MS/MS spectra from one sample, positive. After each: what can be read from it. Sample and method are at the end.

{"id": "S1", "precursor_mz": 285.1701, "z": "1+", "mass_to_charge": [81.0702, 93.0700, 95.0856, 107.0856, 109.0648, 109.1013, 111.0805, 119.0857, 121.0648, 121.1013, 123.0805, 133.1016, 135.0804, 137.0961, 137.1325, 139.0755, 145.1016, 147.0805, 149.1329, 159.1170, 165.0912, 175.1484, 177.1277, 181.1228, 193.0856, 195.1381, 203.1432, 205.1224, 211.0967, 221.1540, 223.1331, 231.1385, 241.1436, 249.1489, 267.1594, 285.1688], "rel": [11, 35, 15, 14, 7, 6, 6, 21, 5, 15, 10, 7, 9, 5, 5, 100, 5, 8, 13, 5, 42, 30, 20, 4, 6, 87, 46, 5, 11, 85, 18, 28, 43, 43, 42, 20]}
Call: The ion is C15H25O5+. Observed at 5.7 min.
Annotated peaks: 285.1688 = C15H25O5+ precursor; 267.1594 = C15H23O4+; 249.1489 = C15H21O3+; 241.1436 = C13H21O4+; 231.1385 = C15H19O2+; 223.1331 = C13H19O3+; 221.1540 = C14H21O2+; 211.0967 = C11H15O4+; 205.1224 = C13H17O2+; 203.1432 = C14H19O+; 195.1381 = C12H19O2+; 181.1228 = C11H17O2+; 177.1277 = C12H17O+; 175.1484 = C13H19+; 165.0912 = C10H13O2+; 159.1170 = C12H15+; 149.1329 = C11H17+; 147.0805 = C10H11O+; 145.1016 = C11H13+; 139.0755 = C8H11O2+; 137.1325 = C10H17+; 137.0961 = C9H13O+; 135.0804 = C9H11O+; 123.0805 = C8H11O+; 121.1013 = C9H13+; 121.0648 = C8H9O+; 119.0857 = C9H11+; 111.0805 = C7H11O+; 109.1013 = C8H13+; 109.0648 = C7H9O+; 107.0856 = C8H11+; 95.0856 = C7H11+; 93.0700 = C7H9+; 81.0702 = C6H9+

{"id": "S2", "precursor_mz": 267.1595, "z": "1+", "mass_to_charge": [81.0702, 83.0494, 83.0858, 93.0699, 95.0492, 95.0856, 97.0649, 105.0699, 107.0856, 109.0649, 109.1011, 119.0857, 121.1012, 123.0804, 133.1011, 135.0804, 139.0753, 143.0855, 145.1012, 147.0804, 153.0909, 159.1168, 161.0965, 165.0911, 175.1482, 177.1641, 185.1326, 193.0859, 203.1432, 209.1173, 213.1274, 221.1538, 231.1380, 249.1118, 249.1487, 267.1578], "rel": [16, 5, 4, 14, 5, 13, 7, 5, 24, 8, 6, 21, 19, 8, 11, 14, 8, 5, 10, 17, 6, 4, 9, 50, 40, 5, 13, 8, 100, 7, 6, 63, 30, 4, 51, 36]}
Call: The ion is C15H23O4+. Likely class: Prenol lipids. May be an in-source fragment of S1. Observed at 5.8 min.
Annotated peaks: 267.1578 = C15H23O4+ precursor; 249.1487 = C15H21O3+; 231.1380 = C15H19O2+; 221.1538 = C14H21O2+; 213.1274 = C15H17O+; 209.1173 = C12H17O3+; 203.1432 = C14H19O+; 193.0859 = C11H13O3+; 185.1326 = C14H17+; 177.1641 = C13H21+; 175.1482 = C13H19+; 165.0911 = C10H13O2+; 161.0965 = C11H13O+; 159.1168 = C12H15+; 153.0909 = C9H13O2+; 147.0804 = C10H11O+; 145.1012 = C11H13+; 143.0855 = C11H11+; 139.0753 = C8H11O2+; 135.0804 = C9H11O+; 123.0804 = C8H11O+; 121.1012 = C9H13+; 119.0857 = C9H11+; 109.1011 = C8H13+; 109.0649 = C7H9O+; 107.0856 = C8H11+; 105.0699 = C8H9+; 97.0649 = C6H9O+; 95.0856 = C7H11+; 95.0492 = C6H7O+; 93.0699 = C7H9+; 83.0858 = C6H11+; 83.0494 = C5H7O+; 81.0702 = C6H9+

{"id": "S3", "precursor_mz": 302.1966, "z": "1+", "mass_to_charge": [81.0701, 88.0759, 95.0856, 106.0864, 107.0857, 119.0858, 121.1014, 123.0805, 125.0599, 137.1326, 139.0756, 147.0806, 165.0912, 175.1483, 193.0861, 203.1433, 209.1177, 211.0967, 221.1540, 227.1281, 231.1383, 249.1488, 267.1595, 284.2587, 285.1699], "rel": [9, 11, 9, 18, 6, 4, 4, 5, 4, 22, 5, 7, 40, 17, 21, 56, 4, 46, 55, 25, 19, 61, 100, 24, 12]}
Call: Likely formula C15H24O5 ([M+NH4]+, ion C15H28NO5+). Observed at 5.8 min.
Annotated peaks: 285.1699 = C15H25O5+; 267.1595 = C15H23O4+; 249.1488 = C15H21O3+; 231.1383 = C15H19O2+; 227.1281 = C12H19O4+; 221.1540 = C14H21O2+; 209.1177 = C12H17O3+; 203.1433 = C14H19O+; 175.1483 = C13H19+; 165.0912 = C10H13O2+; 147.0806 = C10H11O+; 139.0756 = C8H11O2+; 137.1326 = C10H17+; 125.0599 = C7H9O2+; 123.0805 = C8H11O+; 121.1014 = C9H13+; 119.0858 = C9H11+; 107.0857 = C8H11+; 95.0856 = C7H11+; 81.0701 = C6H9+

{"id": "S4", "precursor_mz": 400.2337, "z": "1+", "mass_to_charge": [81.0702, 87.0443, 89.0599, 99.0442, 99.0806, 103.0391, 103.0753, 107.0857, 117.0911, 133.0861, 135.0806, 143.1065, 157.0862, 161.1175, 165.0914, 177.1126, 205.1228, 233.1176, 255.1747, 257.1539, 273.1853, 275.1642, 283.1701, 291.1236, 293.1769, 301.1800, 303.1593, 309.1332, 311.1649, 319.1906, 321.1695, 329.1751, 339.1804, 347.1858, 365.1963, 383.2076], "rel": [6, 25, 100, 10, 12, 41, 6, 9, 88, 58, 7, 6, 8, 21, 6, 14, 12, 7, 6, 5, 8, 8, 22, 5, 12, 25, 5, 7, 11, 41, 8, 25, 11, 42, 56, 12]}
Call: Likely formula C20H30O7 ([M+NH4]+, ion C20H34NO7+). Observed at 5.8 min.
Annotated peaks: 383.2076 = C20H31O7+; 365.1963 = C20H29O6+; 347.1858 = C20H27O5+; 339.1804 = C18H27O6+; 329.1751 = C20H25O4+; 321.1695 = C18H25O5+; 319.1906 = C19H27O4+; 311.1649 = C20H23O3+; 303.1593 = C18H23O4+; 301.1800 = C19H25O3+; 283.1701 = C19H23O2+; 275.1642 = C17H23O3+; 273.1853 = C18H25O2+; 257.1539 = C17H21O2+; 255.1747 = C18H23O+; 205.1228 = C13H17O2+; 177.1126 = C8H17O4+; 165.0914 = C10H13O2+; 161.1175 = C8H17O3+; 157.0862 = C8H13O3+; 143.1065 = C8H15O2+; 135.0806 = C9H11O+; 117.0911 = C6H13O2+; 107.0857 = C8H11+; 103.0753 = C5H11O2+; 103.0391 = C4H7O3+; 99.0806 = C6H11O+; 99.0442 = C5H7O2+; 89.0599 = C4H9O2+; 87.0443 = C4H7O2+; 81.0702 = C6H9+

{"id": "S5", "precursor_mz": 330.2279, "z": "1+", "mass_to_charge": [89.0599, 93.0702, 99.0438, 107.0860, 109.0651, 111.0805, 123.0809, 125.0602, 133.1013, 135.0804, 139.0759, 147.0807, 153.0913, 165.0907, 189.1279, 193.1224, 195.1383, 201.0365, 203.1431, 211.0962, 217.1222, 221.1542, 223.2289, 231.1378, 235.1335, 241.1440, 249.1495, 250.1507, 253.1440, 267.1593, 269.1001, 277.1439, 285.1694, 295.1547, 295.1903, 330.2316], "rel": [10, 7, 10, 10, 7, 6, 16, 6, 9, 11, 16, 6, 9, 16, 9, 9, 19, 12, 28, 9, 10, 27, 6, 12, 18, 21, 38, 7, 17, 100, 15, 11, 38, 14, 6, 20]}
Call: Likely formula C17H28O5 ([M+NH4]+, ion C17H32NO5+). Observed at 5.8 min.
Structure candidates for C17H28O5 [M+NH4]+, most likely first: Arteether, CCOC1OC2OC3(C)CCC4C(C)CCC(C1C)C24OO3 (0.30); none of these (0.70)
Annotated peaks: 330.2316 = C17H32NO5+ precursor; 295.1903 = C17H27O4+; 285.1694 = C15H25O5+; 267.1593 = C15H23O4+; 253.1440 = C14H21O4+; 249.1495 = C15H21O3+; 241.1440 = C13H21O4+; 235.1335 = C14H19O3+; 231.1378 = C15H19O2+; 221.1542 = C14H21O2+; 217.1222 = C14H17O2+; 203.1431 = C14H19O+; 195.1383 = C12H19O2+; 165.0907 = C10H13O2+; 153.0913 = C9H13O2+; 147.0807 = C10H11O+; 139.0759 = C8H11O2+; 135.0804 = C9H11O+; 125.0602 = C7H9O2+; 123.0809 = C8H11O+; 111.0805 = C7H11O+; 109.0651 = C7H9O+; 107.0860 = C8H11+; 99.0438 = C5H7O2+; 93.0702 = C7H9+

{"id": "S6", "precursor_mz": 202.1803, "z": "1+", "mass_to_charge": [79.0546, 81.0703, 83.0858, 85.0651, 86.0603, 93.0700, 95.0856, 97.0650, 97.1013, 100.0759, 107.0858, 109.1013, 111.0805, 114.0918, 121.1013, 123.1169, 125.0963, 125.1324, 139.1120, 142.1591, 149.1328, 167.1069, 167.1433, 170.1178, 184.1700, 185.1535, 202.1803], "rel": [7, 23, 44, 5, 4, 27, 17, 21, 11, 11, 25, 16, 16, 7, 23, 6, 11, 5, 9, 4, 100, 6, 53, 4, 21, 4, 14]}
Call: The ion is C11H24NO2+. Observed at 5.9 min.
Annotated peaks: 202.1803 = C11H24NO2+ precursor; 185.1535 = C11H21O2+; 184.1700 = C11H22NO+; 167.1433 = C11H19O+; 149.1328 = C11H17+; 142.1591 = C9H20N+; 139.1120 = C9H15O+; 125.1324 = C9H17+; 125.0963 = C8H13O+; 123.1169 = C9H15+; 121.1013 = C9H13+; 114.0918 = C6H12NO+; 111.0805 = C7H11O+; 109.1013 = C8H13+; 107.0858 = C8H11+; 100.0759 = C5H10NO+; 97.1013 = C7H13+; 97.0650 = C6H9O+; 95.0856 = C7H11+; 93.0700 = C7H9+; 86.0603 = C4H8NO+; 85.0651 = C5H9O+; 83.0858 = C6H11+; 81.0703 = C6H9+; 79.0546 = C6H7+

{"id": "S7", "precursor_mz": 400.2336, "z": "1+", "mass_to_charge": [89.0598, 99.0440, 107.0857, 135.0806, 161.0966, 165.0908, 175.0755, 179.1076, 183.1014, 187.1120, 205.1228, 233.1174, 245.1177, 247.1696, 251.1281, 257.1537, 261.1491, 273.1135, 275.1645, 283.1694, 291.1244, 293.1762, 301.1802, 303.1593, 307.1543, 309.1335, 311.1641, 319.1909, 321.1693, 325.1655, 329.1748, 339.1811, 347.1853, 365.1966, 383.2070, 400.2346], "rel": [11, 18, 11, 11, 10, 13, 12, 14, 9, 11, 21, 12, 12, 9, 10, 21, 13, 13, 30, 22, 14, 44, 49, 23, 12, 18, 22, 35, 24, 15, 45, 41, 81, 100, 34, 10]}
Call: Likely formula C20H30O7 ([M+NH4]+, ion C20H34NO7+). Observed at 6.0 min.
Annotated peaks: 400.2346 = C20H34NO7+ precursor; 383.2070 = C20H31O7+; 365.1966 = C20H29O6+; 347.1853 = C20H27O5+; 339.1811 = C18H27O6+; 329.1748 = C20H25O4+; 325.1655 = C17H25O6+; 321.1693 = C18H25O5+; 319.1909 = C19H27O4+; 311.1641 = C20H23O3+; 307.1543 = C17H23O5+; 303.1593 = C18H23O4+; 301.1802 = C19H25O3+; 283.1694 = C19H23O2+; 275.1645 = C17H23O3+; 257.1537 = C17H21O2+; 251.1281 = C14H19O4+; 247.1696 = C16H23O2+; 205.1228 = C13H17O2+; 187.1120 = C13H15O+; 183.1014 = C10H15O3+; 179.1076 = C11H15O2+; 175.0755 = C11H11O2+; 165.0908 = C10H13O2+; 161.0966 = C11H13O+; 135.0806 = C9H11O+; 107.0857 = C8H11+; 99.0440 = C5H7O2+; 89.0598 = C4H9O2+

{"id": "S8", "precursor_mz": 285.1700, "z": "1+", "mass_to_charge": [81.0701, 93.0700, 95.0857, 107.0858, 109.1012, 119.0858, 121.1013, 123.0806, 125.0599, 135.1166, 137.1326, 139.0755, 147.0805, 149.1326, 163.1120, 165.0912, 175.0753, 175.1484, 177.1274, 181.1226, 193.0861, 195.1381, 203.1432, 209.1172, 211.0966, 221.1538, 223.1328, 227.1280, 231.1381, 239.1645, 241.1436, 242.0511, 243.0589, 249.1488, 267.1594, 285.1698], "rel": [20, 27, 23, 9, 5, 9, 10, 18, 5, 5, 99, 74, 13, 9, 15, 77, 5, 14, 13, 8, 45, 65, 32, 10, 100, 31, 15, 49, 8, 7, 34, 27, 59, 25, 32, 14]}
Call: The ion is C15H25O5+. Observed at 6.0 min.
Annotated peaks: 285.1698 = C15H25O5+ precursor; 267.1594 = C15H23O4+; 249.1488 = C15H21O3+; 241.1436 = C13H21O4+; 239.1645 = C14H23O3+; 231.1381 = C15H19O2+; 227.1280 = C12H19O4+; 223.1328 = C13H19O3+; 221.1538 = C14H21O2+; 211.0966 = C11H15O4+; 209.1172 = C12H17O3+; 203.1432 = C14H19O+; 195.1381 = C12H19O2+; 181.1226 = C11H17O2+; 177.1274 = C12H17O+; 175.1484 = C13H19+; 165.0912 = C10H13O2+; 163.1120 = C11H15O+; 149.1326 = C11H17+; 147.0805 = C10H11O+; 139.0755 = C8H11O2+; 137.1326 = C10H17+; 135.1166 = C10H15+; 125.0599 = C7H9O2+; 123.0806 = C8H11O+; 121.1013 = C9H13+; 119.0858 = C9H11+; 109.1012 = C8H13+; 107.0858 = C8H11+; 95.0857 = C7H11+; 93.0700 = C7H9+; 81.0701 = C6H9+

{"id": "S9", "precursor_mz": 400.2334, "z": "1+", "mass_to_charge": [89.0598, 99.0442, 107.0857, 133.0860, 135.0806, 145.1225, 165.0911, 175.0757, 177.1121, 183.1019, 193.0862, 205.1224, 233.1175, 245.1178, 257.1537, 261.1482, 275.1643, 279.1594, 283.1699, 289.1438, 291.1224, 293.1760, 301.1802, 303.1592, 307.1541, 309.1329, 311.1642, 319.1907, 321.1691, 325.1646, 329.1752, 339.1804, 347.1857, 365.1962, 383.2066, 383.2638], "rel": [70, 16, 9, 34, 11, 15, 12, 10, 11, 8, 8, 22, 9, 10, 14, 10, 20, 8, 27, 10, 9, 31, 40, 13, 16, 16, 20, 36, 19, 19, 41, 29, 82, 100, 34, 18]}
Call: Likely formula C20H30O7 ([M+NH4]+, ion C20H34NO7+). Observed at 6.1 min.
Annotated peaks: 383.2066 = C20H31O7+; 365.1962 = C20H29O6+; 347.1857 = C20H27O5+; 339.1804 = C18H27O6+; 329.1752 = C20H25O4+; 325.1646 = C17H25O6+; 321.1691 = C18H25O5+; 319.1907 = C19H27O4+; 311.1642 = C20H23O3+; 307.1541 = C17H23O5+; 303.1592 = C18H23O4+; 301.1802 = C19H25O3+; 293.1760 = C17H25O4+; 289.1438 = C17H21O4+; 283.1699 = C19H23O2+; 279.1594 = C16H23O4+; 275.1643 = C17H23O3+; 257.1537 = C17H21O2+; 205.1224 = C13H17O2+; 193.0862 = C11H13O3+; 183.1019 = C10H15O3+; 177.1121 = C8H17O4+; 175.0757 = C11H11O2+; 165.0911 = C10H13O2+; 145.1225 = C8H17O2+; 135.0806 = C9H11O+; 107.0857 = C8H11+; 99.0442 = C5H7O2+; 89.0598 = C4H9O2+

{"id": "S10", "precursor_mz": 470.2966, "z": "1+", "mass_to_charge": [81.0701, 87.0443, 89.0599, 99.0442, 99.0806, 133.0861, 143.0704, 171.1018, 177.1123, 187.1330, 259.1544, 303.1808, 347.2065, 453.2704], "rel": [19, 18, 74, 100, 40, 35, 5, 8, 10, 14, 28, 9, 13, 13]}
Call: Likely formula C21H40O10 ([M+NH4]+, ion C21H44NO10+). Observed at 6.2 min.
Annotated peaks: 453.2704 = C21H41O10+; 187.1330 = C10H19O3+; 177.1123 = C8H17O4+; 171.1018 = C9H15O3+; 143.0704 = C7H11O3+; 99.0806 = C6H11O+; 99.0442 = C5H7O2+; 89.0599 = C4H9O2+; 87.0443 = C4H7O2+; 81.0701 = C6H9+

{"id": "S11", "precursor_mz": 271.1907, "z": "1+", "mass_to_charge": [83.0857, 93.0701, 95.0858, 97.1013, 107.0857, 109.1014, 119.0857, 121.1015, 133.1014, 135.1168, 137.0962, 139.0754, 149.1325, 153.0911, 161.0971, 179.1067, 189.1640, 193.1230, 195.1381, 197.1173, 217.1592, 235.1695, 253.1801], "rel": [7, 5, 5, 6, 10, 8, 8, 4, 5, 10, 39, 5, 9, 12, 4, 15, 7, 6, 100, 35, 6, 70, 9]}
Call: Likely formula C15H26O4 ([M+H]+, ion C15H27O4+). Observed at 6.2 min.
Annotated peaks: 253.1801 = C15H25O3+; 235.1695 = C15H23O2+; 217.1592 = C15H21O+; 197.1173 = C11H17O3+; 195.1381 = C12H19O2+; 193.1230 = C12H17O2+; 189.1640 = C14H21+; 153.0911 = C9H13O2+; 149.1325 = C11H17+; 139.0754 = C8H11O2+; 137.0962 = C9H13O+; 135.1168 = C10H15+; 121.1015 = C9H13+; 119.0857 = C9H11+; 109.1014 = C8H13+; 107.0857 = C8H11+; 97.1013 = C7H13+; 95.0858 = C7H11+; 93.0701 = C7H9+; 83.0857 = C6H11+

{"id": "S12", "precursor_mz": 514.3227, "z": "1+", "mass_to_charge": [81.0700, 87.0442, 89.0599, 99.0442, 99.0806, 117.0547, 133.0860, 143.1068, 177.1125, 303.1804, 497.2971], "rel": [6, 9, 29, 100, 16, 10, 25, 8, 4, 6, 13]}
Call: Likely formula C23H44O11 ([M+NH4]+, ion C23H48NO11+). Observed at 6.2 min.
Annotated peaks: 497.2971 = C23H45O11+; 177.1125 = C8H17O4+; 143.1068 = C8H15O2+; 117.0547 = C5H9O3+; 99.0806 = C6H11O+; 99.0442 = C5H7O2+; 89.0599 = C4H9O2+; 87.0442 = C4H7O2+; 81.0700 = C6H9+

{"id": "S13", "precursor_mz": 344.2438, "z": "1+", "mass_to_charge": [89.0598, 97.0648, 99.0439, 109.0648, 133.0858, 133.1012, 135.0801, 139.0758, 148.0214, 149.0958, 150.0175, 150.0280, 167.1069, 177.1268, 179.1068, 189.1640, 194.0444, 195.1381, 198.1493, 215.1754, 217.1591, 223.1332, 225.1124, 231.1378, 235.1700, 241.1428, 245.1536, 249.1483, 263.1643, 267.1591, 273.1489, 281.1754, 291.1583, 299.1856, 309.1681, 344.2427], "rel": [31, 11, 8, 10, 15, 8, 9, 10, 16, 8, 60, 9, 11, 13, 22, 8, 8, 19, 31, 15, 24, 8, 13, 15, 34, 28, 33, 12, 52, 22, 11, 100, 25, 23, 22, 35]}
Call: The ion is C18H34NO5+. Observed at 6.2 min.
Annotated peaks: 344.2427 = C18H34NO5+ precursor; 299.1856 = C16H27O5+; 281.1754 = C16H25O4+; 267.1591 = C15H23O4+; 263.1643 = C16H23O3+; 249.1483 = C15H21O3+; 245.1536 = C16H21O2+; 241.1428 = C13H21O4+; 235.1700 = C15H23O2+; 231.1378 = C15H19O2+; 217.1591 = C15H21O+; 198.1493 = C11H20NO2+; 195.1381 = C12H19O2+; 189.1640 = C14H21+; 179.1068 = C11H15O2+; 177.1268 = C12H17O+; 167.1069 = C10H15O2+; 149.0958 = C10H13O+; 139.0758 = C8H11O2+; 135.0801 = C9H11O+; 109.0648 = C7H9O+; 99.0439 = C5H7O2+; 97.0648 = C6H9O+

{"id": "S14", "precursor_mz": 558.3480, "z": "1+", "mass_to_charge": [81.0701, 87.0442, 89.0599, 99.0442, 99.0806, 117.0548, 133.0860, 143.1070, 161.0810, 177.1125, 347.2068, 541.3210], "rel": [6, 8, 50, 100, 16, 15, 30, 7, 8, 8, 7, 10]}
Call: Likely formula C25H48O12 ([M+NH4]+, ion C25H52NO12+). Observed at 6.3 min.
Annotated peaks: 541.3210 = C25H49O12+; 177.1125 = C8H17O4+; 161.0810 = C7H13O4+; 143.1070 = C8H15O2+; 117.0548 = C5H9O3+; 99.0806 = C6H11O+; 99.0442 = C5H7O2+; 89.0599 = C4H9O2+; 87.0442 = C4H7O2+; 81.0701 = C6H9+

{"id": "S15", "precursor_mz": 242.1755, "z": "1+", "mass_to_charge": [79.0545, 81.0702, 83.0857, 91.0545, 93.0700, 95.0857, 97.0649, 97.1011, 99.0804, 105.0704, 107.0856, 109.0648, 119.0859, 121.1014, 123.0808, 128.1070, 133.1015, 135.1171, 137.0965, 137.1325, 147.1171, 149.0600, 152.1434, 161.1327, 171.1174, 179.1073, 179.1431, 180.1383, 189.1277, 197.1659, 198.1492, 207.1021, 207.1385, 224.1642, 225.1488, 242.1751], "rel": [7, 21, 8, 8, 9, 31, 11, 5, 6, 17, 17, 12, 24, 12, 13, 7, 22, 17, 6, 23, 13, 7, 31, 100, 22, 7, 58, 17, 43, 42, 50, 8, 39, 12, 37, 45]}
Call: The ion is C13H24NO3+. Observed at 6.3 min.
Annotated peaks: 242.1751 = C13H24NO3+ precursor; 225.1488 = C13H21O3+; 224.1642 = C13H22NO2+; 207.1385 = C13H19O2+; 198.1492 = C11H20NO2+; 189.1277 = C13H17O+; 180.1383 = C11H18NO+; 179.1431 = C12H19O+; 179.1073 = C11H15O2+; 171.1174 = C13H15+; 161.1327 = C12H17+; 152.1434 = C10H18N+; 147.1171 = C11H15+; 137.1325 = C10H17+; 137.0965 = C9H13O+; 135.1171 = C10H15+; 128.1070 = C7H14NO+; 123.0808 = C8H11O+; 121.1014 = C9H13+; 119.0859 = C9H11+; 109.0648 = C7H9O+; 107.0856 = C8H11+; 105.0704 = C8H9+; 99.0804 = C6H11O+; 97.1011 = C7H13+; 97.0649 = C6H9O+; 95.0857 = C7H11+; 93.0700 = C7H9+; 91.0545 = C7H7+; 83.0857 = C6H11+; 81.0702 = C6H9+; 79.0545 = C6H7+

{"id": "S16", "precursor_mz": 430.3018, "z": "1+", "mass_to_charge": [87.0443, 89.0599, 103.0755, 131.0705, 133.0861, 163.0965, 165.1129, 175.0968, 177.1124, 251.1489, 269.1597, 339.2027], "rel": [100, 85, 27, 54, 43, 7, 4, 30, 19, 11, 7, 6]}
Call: Likely formula C19H40O9 ([M+NH4]+, ion C19H44NO9+). Likely class: Organooxygen compounds. Observed at 6.3 min.
Structure candidates for C19H40O9 [M+NH4]+, most likely first: CC(CO)OCC(C)OCC(C)OCCOCCOCCOCCOCCO (in silico) (0.15); CCCOCCOCCOCCOCCOCCOCCOCCOCCO (0.07); CC(C)OCCOCCOCCOCCOCCOCCOCCOCCO (0.04); CC(O)COC(C)COC(C)COCCOCCOCCOCCOCCO (in silico) (0.03); none of these (0.71)
Annotated peaks: 269.1597 = C11H25O7+; 177.1124 = C8H17O4+; 175.0968 = C8H15O4+; 165.1129 = C7H17O4+; 163.0965 = C7H15O4+; 131.0705 = C6H11O3+; 103.0755 = C5H11O2+; 89.0599 = C4H9O2+; 87.0443 = C4H7O2+

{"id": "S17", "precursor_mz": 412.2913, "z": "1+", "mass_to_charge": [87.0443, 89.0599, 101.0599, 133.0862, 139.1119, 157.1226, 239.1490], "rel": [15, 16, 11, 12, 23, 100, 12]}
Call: Likely formula C19H38O8 ([M+NH4]+, ion C19H42NO8+). Observed at 6.4 min.
Annotated peaks: 239.1490 = C10H23O6+; 157.1226 = C9H17O2+; 139.1119 = C9H15O+; 101.0599 = C5H9O2+; 89.0599 = C4H9O2+; 87.0443 = C4H7O2+

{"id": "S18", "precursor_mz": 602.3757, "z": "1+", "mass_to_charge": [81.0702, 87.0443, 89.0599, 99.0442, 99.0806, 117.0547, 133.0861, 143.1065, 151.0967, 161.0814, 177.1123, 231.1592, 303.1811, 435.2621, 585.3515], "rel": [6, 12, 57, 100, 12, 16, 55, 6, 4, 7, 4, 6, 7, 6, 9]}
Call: Likely formula C27H52O13 ([M+NH4]+, ion C27H56NO13+). Observed at 6.4 min.
Annotated peaks: 303.1811 = C15H27O6+; 231.1592 = C12H23O4+; 177.1123 = C8H17O4+; 161.0814 = C7H13O4+; 151.0967 = C6H15O4+; 143.1065 = C8H15O2+; 117.0547 = C5H9O3+; 99.0806 = C6H11O+; 99.0442 = C5H7O2+; 89.0599 = C4H9O2+; 87.0443 = C4H7O2+; 81.0702 = C6H9+

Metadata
Source given for the study: Ocean Environmental Samples
Acquired on: Q Exactive
Method: Q Exactive
Data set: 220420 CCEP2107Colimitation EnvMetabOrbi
Tags: Ocean
